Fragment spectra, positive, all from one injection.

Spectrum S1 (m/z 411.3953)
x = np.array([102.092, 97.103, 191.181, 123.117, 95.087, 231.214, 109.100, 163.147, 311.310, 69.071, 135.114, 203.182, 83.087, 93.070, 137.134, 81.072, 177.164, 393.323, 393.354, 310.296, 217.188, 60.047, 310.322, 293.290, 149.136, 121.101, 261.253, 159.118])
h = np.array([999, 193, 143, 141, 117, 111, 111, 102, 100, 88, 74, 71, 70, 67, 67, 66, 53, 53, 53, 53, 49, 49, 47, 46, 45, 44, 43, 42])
annotation = ["C5H12NO+", "", "C14H23+", "C9H15+", "C7H11+", "", "C8H13+", "C12H19+", "", "C5H9+", "C5H15N2O2+", "", "C6H11+", "C7H9+", "C10H17+", "", "C13H21+", "", "", "", "", "", "", "", "", "C9H13+", "C14H33N2O2+", "C12H15+"]
Which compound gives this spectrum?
The ion is C25H51N2O2+. Retention time: 9.4 min.

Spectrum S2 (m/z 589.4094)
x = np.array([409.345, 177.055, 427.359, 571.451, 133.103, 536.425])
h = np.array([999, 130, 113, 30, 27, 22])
annotation = ["C29H45O+", "C10H9O3+", "C29H47O2+", "", "", ""]
Identity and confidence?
The ion is C35H57O7+. Another ion of the same compound would help confirm this. Retention time: 9.1 min.

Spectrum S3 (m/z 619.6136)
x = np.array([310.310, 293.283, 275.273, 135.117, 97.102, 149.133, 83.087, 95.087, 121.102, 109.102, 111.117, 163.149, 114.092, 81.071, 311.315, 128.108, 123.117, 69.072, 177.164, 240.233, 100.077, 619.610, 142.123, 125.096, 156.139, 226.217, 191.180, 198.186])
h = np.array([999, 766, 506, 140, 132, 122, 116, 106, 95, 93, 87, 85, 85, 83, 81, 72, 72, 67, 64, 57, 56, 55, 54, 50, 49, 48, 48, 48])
annotation = ["C20H40NO+", "C20H37O+", "C20H35+", "C10H15+", "C7H13+", "C11H17+", "C6H11+", "C7H11+", "C9H13+", "C8H13+", "C8H15+", "C12H19+", "C6H12NO+", "C6H9+", "", "C7H14NO+", "C9H15+", "", "C13H21+", "C15H30NO+", "C5H10NO+", "C40H79N2O2+ precursor", "C8H16NO+", "C8H13O+", "C9H18NO+", "C14H28NO+", "C14H23+", "C12H24NO+"]
Best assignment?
The ion is C40H79N2O2+. Retention time: 9.4 min.

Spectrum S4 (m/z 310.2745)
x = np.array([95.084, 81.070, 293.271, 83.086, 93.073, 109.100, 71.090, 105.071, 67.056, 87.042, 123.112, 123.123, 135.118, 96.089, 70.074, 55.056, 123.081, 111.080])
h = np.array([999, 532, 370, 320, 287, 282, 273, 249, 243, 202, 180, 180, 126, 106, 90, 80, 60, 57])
annotation = ["C7H11+", "C6H9+", "", "C6H11+", "", "C8H13+", "", "C8H9+", "", "", "", "", "C10H15+", "", "", "", "C8H11O+", "C7H11O+"]
What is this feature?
The ion is C19H36NO2+. Retention time: 9.0 min.

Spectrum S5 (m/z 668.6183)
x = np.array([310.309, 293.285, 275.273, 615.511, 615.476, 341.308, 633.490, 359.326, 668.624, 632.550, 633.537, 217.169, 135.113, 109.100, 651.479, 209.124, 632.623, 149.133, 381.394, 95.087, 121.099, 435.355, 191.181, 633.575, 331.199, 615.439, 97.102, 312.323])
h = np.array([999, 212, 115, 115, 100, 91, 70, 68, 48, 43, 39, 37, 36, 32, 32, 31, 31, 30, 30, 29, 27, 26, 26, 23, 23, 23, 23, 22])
annotation = ["C20H40NO+", "C20H37O+", "C20H35+", "", "", "", "", "", "C41H82NO5+ precursor", "", "", "", "", "", "", "", "", "", "", "", "", "", "", "", "", "", "", ""]
What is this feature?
The ion is C41H82NO5+. Retention time: 9.5 min.

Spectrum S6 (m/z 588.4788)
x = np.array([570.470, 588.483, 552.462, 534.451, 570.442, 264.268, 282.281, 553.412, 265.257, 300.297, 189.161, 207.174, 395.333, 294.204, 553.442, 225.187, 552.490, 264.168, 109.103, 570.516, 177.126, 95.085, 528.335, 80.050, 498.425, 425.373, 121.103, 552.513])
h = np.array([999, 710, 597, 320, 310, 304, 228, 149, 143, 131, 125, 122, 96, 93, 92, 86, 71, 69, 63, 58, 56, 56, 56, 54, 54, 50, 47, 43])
annotation = ["C33H64NO6+", "C33H66NO7+ precursor", "C33H62NO5+", "C33H60NO4+", "", "C18H34N+", "C18H36NO+", "", "", "", "", "C14H23O+", "", "", "C33H61O6+", "C14H25O2+", "", "", "C8H13+", "", "", "C7H11+", "", "C5H6N+", "", "", "C9H13+", ""]
What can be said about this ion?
Ion C33H66NO7+, likely [M+H]+ of C33H65NO7; structure open. Retention time: 9.0 min.

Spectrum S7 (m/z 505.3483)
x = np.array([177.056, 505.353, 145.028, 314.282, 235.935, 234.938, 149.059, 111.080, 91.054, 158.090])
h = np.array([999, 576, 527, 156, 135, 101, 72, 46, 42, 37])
annotation = ["C10H9O3+", "C30H49O6+ precursor", "C9H5O2+", "", "", "", "C9H9O2+", "C7H11O+", "C7H7+", ""]
What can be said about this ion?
Ion C30H49O6+, likely [M+H]+ of C30H48O6; structure open. Class: Cinnamic acids and derivatives. Retention time: 9.0 min.
Structure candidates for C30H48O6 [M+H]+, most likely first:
  COc1cc(C=CC(=O)OCCCCCCCCCCCCCCCCCCCC(=O)O)ccc1O (in silico), p=15%
  not listed, p=85%

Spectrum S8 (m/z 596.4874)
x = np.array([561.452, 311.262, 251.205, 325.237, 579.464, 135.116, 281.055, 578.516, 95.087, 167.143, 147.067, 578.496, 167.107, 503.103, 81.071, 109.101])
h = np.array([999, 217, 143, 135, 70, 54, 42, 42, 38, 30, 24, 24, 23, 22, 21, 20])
annotation = ["C35H61O5+", "", "", "C19H33O4+", "C35H63O6+", "C10H15+", "", "", "", "", "", "", "", "", "", ""]
What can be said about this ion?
The ion is C35H66NO6+. Class: Glycerolipids. Retention time: 9.7 min.

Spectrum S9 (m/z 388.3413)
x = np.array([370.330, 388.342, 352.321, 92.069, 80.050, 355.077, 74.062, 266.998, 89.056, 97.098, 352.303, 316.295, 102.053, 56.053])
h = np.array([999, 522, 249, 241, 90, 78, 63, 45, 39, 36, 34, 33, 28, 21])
annotation = ["C22H44NO3+", "C22H46NO4+ precursor", "C22H42NO2+", "C3H10NO2+", "C5H6N+", "", "C3H8NO+", "", "", "", "", "", "", ""]
What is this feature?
Ion C22H46NO4+, likely [M+H]+ of C22H45NO4; structure open. Retention time: 9.0 min.

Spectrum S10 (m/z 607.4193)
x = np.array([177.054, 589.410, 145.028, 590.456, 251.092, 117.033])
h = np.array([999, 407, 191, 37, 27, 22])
annotation = ["C10H9O3+", "C35H57O7+", "C9H5O2+", "", "", ""]
Which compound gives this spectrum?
Ion C35H59O8+, likely [M+H]+ of C35H58O8; structure open. Class: Cinnamic acids and derivatives. Retention time: 9.2 min.
Structure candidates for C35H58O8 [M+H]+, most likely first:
  COc1cc(C=CC(=O)OCC(O)COC(=O)CCCCCCCCCCCCCCCCCCCCCO)ccc1O (in silico), p=13%
  COc1cc(C=CC(=O)OCCCCCCCCCCCCCCCCCCCCCC(=O)OCC(O)CO)ccc1O (in silico), p=9%
  not listed, p=78%

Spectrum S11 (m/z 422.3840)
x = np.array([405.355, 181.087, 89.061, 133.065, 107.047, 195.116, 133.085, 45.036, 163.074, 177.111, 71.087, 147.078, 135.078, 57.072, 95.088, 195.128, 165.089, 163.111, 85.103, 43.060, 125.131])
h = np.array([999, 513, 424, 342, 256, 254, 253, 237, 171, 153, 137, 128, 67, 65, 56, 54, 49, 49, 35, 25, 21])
annotation = ["C23H49O5+", "", "", "", "", "", "", "", "", "", "C5H11+", "", "", "", "", "", "", "C11H15O+", "", "", ""]
Identity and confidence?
Ion C23H52NO5+, likely [M+NH4]+ of C23H48O5; structure open. Retention time: 9.1 min.
Structure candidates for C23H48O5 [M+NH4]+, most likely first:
  2-[2-[2-(2-pentadecoxyethoxy)ethoxy]ethoxy]ethanol, CCCCCCCCCCCCCCCOCCOCCOCCOCCO, p=39%
  not listed, p=61%

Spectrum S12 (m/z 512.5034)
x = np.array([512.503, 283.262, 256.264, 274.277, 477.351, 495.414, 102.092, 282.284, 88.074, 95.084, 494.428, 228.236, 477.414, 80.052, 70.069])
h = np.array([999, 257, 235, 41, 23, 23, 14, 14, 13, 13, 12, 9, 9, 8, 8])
annotation = ["C32H66NO3+ precursor", "C18H35O2+", "C16H34NO+", "C16H36NO2+", "", "", "C5H12NO+", "", "", "C7H11+", "", "", "", "", ""]
What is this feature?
The ion is C32H66NO3+. Retention time: 9.0 min.

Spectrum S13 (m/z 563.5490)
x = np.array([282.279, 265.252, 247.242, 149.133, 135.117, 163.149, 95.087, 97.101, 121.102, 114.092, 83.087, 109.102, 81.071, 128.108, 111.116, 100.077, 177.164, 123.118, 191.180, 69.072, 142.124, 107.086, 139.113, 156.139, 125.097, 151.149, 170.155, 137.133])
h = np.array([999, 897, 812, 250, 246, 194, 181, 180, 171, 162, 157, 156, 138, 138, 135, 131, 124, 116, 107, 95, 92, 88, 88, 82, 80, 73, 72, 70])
annotation = ["C18H36NO+", "C18H33O+", "C18H31+", "C11H17+", "C10H15+", "C12H19+", "C7H11+", "C7H13+", "C9H13+", "C6H12NO+", "C6H11+", "C8H13+", "C6H9+", "C7H14NO+", "C8H15+", "C5H10NO+", "C13H21+", "C9H15+", "C14H23+", "", "C8H16NO+", "C8H11+", "C9H15O+", "C9H18NO+", "C8H13O+", "C11H19+", "C10H20NO+", "C10H17+"]
Best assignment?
The ion is C36H71N2O2+. Class: Fatty Acyls. Retention time: 8.9 min.

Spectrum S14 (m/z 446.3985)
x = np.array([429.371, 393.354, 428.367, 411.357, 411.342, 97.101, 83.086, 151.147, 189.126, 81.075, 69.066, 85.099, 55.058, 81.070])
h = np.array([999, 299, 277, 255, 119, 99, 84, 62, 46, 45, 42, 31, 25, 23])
annotation = ["C29H49O2+", "C29H45+", "", "", "", "C7H13+", "C6H11+", "C11H19+", "", "", "", "", "", ""]
Best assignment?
Ion formula probably C29H52NO2+. Retention time: 9.7 min.

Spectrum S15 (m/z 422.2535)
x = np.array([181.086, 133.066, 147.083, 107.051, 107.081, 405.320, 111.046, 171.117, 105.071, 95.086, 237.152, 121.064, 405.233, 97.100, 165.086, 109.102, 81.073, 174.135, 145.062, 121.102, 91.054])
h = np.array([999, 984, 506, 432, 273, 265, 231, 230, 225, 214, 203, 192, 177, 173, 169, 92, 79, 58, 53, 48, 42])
annotation = ["C10H13O3+", "C9H9O+", "", "C7H7O+", "", "", "", "C13H15+", "C8H9+", "C7H11+", "", "C8H9O+", "", "C7H13+", "", "C8H13+", "", "", "", "C9H13+", "C7H7+"]
Identity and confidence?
Ion C23H36NO6+, likely [M+NH4]+ of C23H32O6; structure open. Retention time: 9.6 min.

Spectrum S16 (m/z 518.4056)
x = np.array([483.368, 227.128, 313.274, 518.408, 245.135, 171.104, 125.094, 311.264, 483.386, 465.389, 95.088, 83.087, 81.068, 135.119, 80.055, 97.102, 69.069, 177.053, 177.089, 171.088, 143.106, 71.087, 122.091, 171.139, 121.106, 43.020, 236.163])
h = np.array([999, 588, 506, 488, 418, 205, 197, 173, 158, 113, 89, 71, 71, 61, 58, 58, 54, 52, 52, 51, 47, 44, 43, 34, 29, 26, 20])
annotation = ["C28H51O6+", "C12H19O4+", "C19H37O3+", "C28H56NO7+ precursor", "", "", "", "", "", "", "", "", "C6H9+", "", "", "C7H13+", "C5H9+", "C10H9O3+", "", "", "C8H15O2+", "C5H11+", "", "", "", "", ""]
Annotation?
The ion is C28H56NO7+. Class: Glycerolipids. Retention time: 9.1 min.

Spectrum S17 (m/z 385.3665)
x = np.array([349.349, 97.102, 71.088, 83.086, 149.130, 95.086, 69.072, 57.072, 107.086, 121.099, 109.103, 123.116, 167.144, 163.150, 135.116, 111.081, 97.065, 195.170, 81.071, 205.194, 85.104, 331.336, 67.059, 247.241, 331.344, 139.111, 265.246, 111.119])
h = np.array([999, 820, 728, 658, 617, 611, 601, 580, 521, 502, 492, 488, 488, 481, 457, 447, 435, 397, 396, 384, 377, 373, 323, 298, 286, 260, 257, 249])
annotation = ["C24H45O+", "C7H13+", "", "C6H11+", "", "C7H11+", "", "", "C8H11+", "", "", "C9H15+", "C11H19O+", "C12H19+", "C10H15+", "C7H11O+", "C6H9O+", "", "C6H9+", "C15H25+", "", "C24H43+", "", "", "", "C9H15O+", "", ""]
Which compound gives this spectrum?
Ion C24H49O3+, likely [M+H]+ of C24H48O3; structure open. Class: Fatty Acyls. Retention time: 9.5 min.

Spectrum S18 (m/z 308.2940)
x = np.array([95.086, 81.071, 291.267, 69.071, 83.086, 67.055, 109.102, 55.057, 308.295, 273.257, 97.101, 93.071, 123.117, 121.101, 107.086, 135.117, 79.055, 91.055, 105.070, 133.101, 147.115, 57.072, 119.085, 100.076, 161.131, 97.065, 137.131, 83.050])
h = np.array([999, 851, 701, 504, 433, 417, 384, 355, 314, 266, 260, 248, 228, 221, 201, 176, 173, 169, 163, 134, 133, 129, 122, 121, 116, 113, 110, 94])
annotation = ["C7H11+", "C6H9+", "C20H35O+", "C5H9+", "C6H11+", "C5H7+", "C8H13+", "", "C20H38NO+ precursor", "C20H33+", "C7H13+", "C7H9+", "C9H15+", "C9H13+", "C8H11+", "C10H15+", "C6H7+", "C7H7+", "C8H9+", "C10H13+", "C11H15+", "", "C9H11+", "C5H10NO+", "", "C6H9O+", "", "C5H7O+"]
Best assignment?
The ion is C20H38NO+. Retention time: 9.0 min.

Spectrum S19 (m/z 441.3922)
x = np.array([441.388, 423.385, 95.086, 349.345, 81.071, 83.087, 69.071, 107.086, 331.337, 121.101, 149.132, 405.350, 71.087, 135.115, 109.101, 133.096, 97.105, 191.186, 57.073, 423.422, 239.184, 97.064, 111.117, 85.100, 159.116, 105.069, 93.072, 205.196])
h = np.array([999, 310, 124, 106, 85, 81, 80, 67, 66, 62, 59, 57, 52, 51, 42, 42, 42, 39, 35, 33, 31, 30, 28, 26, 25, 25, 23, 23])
annotation = ["", "C27H51O3+", "C7H11+", "C24H45O+", "C6H9+", "C6H11+", "C5H9+", "C8H11+", "C24H43+", "C9H13+", "C11H17+", "", "C5H11+", "", "C8H13+", "", "", "", "", "", "", "C6H9O+", "C8H15+", "C6H13+", "", "", "", "C15H25+"]
Annotation?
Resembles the [M+H]+ spectrum of MG 18:1 (m/z 357.2999); the precursor differs by +C6H12. Formula C27H52O4, [M+H]+. The scaffold is a hypothesis. Retention time: 9.1 min.

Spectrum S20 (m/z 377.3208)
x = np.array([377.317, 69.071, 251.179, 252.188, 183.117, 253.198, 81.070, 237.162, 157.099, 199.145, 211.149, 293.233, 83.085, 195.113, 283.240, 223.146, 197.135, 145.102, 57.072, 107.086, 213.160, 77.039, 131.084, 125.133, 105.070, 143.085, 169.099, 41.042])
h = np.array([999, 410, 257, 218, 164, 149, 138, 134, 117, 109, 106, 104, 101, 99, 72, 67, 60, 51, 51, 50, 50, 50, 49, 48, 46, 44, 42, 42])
annotation = ["C28H41+ precursor", "C5H9+", "C19H23+", "", "C14H15+", "", "C6H9+", "", "", "", "C16H19+", "", "C6H11+", "", "C21H31+", "", "", "C11H13+", "", "C8H11+", "", "C6H5+", "", "C9H17+", "C8H9+", "C11H11+", "", ""]
Best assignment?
The ion is C28H41+. Class: Steroids and steroid derivatives. Retention time: 9.5 min.

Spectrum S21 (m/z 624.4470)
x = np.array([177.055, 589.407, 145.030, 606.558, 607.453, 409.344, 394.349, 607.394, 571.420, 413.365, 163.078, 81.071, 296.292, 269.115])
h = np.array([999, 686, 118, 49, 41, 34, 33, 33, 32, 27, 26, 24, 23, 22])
annotation = ["C10H9O3+", "C35H57O7+", "C9H5O2+", "", "", "", "", "", "", "", "", "", "", ""]
Best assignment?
Ion C35H62NO8+, likely [M+NH4]+ of C35H58O8; structure open. Class: Cinnamic acids and derivatives. Retention time: 9.2 min.
Structure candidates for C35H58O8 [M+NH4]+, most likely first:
  COc1cc(C=CC(=O)OCC(O)COC(=O)CCCCCCCCCCCCCCCCCCCCCO)ccc1O (in silico), p=11%
  COc1cc(C=CC(=O)OCCCCCCCCCCCCCCCCCCCCCC(=O)OCC(O)CO)ccc1O (in silico), p=5%
  not listed, p=84%

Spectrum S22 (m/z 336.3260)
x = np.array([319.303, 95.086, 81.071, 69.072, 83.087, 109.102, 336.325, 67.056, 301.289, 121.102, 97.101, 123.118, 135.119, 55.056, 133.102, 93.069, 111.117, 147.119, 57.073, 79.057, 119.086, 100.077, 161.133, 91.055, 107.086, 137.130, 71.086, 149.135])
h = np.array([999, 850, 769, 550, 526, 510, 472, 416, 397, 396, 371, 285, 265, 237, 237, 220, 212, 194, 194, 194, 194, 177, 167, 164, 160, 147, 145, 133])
annotation = ["C22H39O+", "C7H11+", "C6H9+", "", "C6H11+", "C8H13+", "C22H42NO+ precursor", "", "C22H37+", "C9H13+", "C7H13+", "C9H15+", "", "C4H7+", "C10H13+", "C7H9+", "C8H15+", "", "", "", "C9H11+", "C5H10NO+", "C12H17+", "C7H7+", "C8H11+", "", "C5H11+", ""]
Identity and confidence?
The ion is C22H42NO+. Retention time: 9.4 min.

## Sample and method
Source given for the study: unidentified soil organisms
Instrument: TripleTOF 5600
This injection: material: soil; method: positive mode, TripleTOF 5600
Dataset: Nitrogen deposition soil samples
MassIVE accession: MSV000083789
